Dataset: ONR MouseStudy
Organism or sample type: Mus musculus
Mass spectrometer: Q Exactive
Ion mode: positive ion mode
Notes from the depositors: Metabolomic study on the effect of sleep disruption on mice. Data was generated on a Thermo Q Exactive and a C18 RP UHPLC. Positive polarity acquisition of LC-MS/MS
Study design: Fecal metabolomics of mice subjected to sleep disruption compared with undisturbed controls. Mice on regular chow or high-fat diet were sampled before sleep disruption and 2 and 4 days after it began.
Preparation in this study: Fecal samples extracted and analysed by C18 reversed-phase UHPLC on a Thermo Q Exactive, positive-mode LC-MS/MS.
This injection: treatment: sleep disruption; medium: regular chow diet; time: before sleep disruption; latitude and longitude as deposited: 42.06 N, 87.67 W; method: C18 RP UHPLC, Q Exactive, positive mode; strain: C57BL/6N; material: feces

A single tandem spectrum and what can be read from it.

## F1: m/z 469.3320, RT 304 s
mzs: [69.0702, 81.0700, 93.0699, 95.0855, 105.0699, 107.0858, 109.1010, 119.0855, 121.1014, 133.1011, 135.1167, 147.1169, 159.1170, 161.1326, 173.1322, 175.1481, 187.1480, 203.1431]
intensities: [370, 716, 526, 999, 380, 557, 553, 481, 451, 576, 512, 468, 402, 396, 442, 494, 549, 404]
annotation: ["C5H9+", "C6H9+", "C7H9+", "C7H11+", "C8H9+", "C8H11+", "C8H13+", "C9H11+", null, null, "C10H15+", "C11H15+", "C12H15+", "C12H17+", "C13H17+", "C13H19+", "C14H19+", "C14H19O+"]
Annotation: C30H45O4+; most likely C30H44O4 as [M+H]+. No structure assigned. Estimated probability 0.80.
